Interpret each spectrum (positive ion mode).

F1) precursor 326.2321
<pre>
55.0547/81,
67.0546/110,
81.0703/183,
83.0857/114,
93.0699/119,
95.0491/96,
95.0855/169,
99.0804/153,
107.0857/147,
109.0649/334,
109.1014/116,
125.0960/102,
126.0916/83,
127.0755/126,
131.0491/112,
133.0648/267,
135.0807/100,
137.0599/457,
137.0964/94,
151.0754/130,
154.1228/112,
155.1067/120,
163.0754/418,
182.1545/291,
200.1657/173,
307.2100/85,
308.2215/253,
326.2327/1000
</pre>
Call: Composition C18H32NO4+; not identified further. tR 4.7 min.
Peak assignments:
326.2327 C18H32NO4+ (precursor)
308.2215 C18H30NO3+ loss of H2O
182.1545 C11H20NO+ loss of C7H12O3
163.0754 C10H11O2+ loss of C8H21NO2
155.1067 C9H15O2+ loss of C9H17NO2
154.1228 C9H16NO+ loss of C9H16O3
151.0754 C9H11O2+ loss of C9H21NO2
137.0964 C9H13O+ loss of C9H19NO3
137.0599 C8H9O2+ loss of C10H23NO2
135.0807 C9H11O+ loss of C9H21NO3
133.0648 C9H9O+ loss of C9H23NO3
131.0491 C9H7O+ loss of C9H25NO3
127.0755 C7H11O2+ loss of C11H21NO2
126.0916 C7H12NO+
125.0960 C8H13O+
109.1014 C8H13+
109.0649 C7H9O+
107.0857 C8H11+
99.0804 C6H11O+
95.0855 C7H11+
95.0491 C6H7O+
93.0699 C7H9+
83.0857 C6H11+
81.0703 C6H9+
67.0546 C5H7+
55.0547 C4H7+

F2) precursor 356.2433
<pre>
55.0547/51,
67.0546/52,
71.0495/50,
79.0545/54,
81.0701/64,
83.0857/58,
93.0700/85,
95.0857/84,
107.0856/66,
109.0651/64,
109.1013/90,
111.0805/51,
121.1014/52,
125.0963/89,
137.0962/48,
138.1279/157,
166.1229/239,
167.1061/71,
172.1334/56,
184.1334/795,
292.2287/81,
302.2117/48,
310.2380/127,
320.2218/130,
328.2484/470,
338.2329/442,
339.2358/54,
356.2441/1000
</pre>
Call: Composition C19H34NO5+; not identified further. tR 4.7 min.
Peak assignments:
356.2441 C19H34NO5+ (precursor)
338.2329 C19H32NO4+ loss of H2O
328.2484 C18H34NO4+ loss of CO
320.2218 C19H30NO3+ loss of 2 H2O
310.2380 C18H32NO3+ loss of CH2O2
302.2117 C19H28NO2+ loss of 3 H2O
184.1334 C10H18NO2+ loss of C9H16O3
172.1334 C9H18NO2+ loss of C10H16O3
167.1061 C10H15O2+ loss of C9H19NO3
166.1229 C10H16NO+ loss of C9H18O4
138.1279 C9H16N+
137.0962 C9H13O+
125.0963 C8H13O+
121.1014 C9H13+
111.0805 C7H11O+
109.1013 C8H13+
109.0651 C7H9O+
107.0856 C8H11+
95.0857 C7H11+
93.0700 C7H9+
83.0857 C6H11+
81.0701 C6H9+
79.0545 C6H7+
71.0495 C4H7O+
67.0546 C5H7+
55.0547 C4H7+

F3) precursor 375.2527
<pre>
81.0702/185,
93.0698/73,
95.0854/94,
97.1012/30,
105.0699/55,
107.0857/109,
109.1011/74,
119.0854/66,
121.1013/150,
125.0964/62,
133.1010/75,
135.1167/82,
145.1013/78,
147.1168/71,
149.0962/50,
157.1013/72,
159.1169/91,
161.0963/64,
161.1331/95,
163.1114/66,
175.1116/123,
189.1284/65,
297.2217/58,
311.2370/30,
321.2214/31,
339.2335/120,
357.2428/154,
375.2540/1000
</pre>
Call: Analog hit: a known compound | CC1CCC2(CO)C(C(=O)O)=CCCC2C1(C)CCC(CO)CCO | [M+H-2H2O]+ | delta +56.0262 | +C3H4O. (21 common, 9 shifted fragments) That gives C23H35O4+. Treat the relationship as a lead only. tR 4.7 min.
Peak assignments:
375.2540 C23H35O4+ (precursor)
357.2428 C23H33O3+ loss of H2O
339.2335 C23H31O2+ loss of 2 H2O
311.2370 C22H31O+ loss of CH2O2 + H2O
189.1284 C13H17O+ loss of C10H18O3
175.1116 C12H15O+
163.1114 C11H15O+
161.1331 C12H17+
161.0963 C11H13O+
159.1169 C12H15+
157.1013 C12H13+
149.0962 C10H13O+
147.1168 C11H15+
145.1013 C11H13+
135.1167 C10H15+
133.1010 C10H13+
125.0964 C8H13O+
121.1013 C9H13+
119.0854 C9H11+
109.1011 C8H13+
107.0857 C8H11+
105.0699 C8H9+
95.0854 C7H11+
93.0698 C7H9+
81.0702 C6H9+

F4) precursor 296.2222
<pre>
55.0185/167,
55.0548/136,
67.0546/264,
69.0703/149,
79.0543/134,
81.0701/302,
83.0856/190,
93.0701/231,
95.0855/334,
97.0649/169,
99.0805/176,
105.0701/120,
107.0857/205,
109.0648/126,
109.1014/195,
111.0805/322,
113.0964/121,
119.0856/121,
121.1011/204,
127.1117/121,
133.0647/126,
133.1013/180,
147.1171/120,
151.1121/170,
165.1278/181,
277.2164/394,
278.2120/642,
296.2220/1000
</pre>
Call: Composition C17H30NO3+; not identified further. tR 4.7 min.
Peak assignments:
296.2220 C17H30NO3+ (precursor)
278.2120 C17H28NO2+ loss of H2O
165.1278 C11H17O+ loss of C6H13NO2
151.1121 C10H15O+ loss of C7H15NO2
147.1171 C11H15+ loss of C6H15NO3
133.1013 C10H13+ loss of C7H17NO3
133.0647 C9H9O+ loss of C8H21NO2
127.1117 C8H15O+ loss of C9H15NO2
121.1011 C9H13+ loss of C8H17NO3
119.0856 C9H11+ loss of C8H19NO3
113.0964 C7H13O+ loss of C10H17NO2
111.0805 C7H11O+ loss of C10H19NO2
109.1014 C8H13+ loss of C9H17NO3
109.0648 C7H9O+ loss of C10H21NO2
107.0857 C8H11+ loss of C9H19NO3
105.0701 C8H9+ loss of C9H21NO3
99.0805 C6H11O+ loss of C11H19NO2
97.0649 C6H9O+ loss of C11H21NO2
95.0855 C7H11+
93.0701 C7H9+
83.0856 C6H11+
81.0701 C6H9+
79.0543 C6H7+
69.0703 C5H9+
67.0546 C5H7+
55.0548 C4H7+
55.0185 C3H3O+

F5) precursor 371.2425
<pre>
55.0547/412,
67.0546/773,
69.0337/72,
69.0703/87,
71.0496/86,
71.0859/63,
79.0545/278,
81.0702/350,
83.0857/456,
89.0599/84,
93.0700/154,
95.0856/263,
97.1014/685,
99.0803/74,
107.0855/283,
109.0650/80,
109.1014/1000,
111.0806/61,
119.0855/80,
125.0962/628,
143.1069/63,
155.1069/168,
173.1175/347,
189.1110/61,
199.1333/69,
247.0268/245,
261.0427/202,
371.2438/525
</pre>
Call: C20H35O6+; most likely C20H34O6 as [M+H]+. No structure assigned. tR 4.7 min.
Peak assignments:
371.2438 C20H35O6+ (precursor)
199.1333 C11H19O3+ loss of C9H16O3
173.1175 C9H17O3+ loss of C11H18O3
155.1069 C9H15O2+
143.1069 C8H15O2+
125.0962 C8H13O+
119.0855 C9H11+
111.0806 C7H11O+
109.1014 C8H13+
109.0650 C7H9O+
107.0855 C8H11+
99.0803 C6H11O+
97.1014 C7H13+
95.0856 C7H11+
93.0700 C7H9+
89.0599 C4H9O2+
83.0857 C6H11+
81.0702 C6H9+
79.0545 C6H7+
71.0859 C5H11+
71.0496 C4H7O+
69.0703 C5H9+
69.0337 C4H5O+
67.0546 C5H7+
55.0547 C4H7+

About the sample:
MS platform: Q Exactive
Run type: blank
Method: C18 RP-UHPLC Q Exactive positive
Dataset: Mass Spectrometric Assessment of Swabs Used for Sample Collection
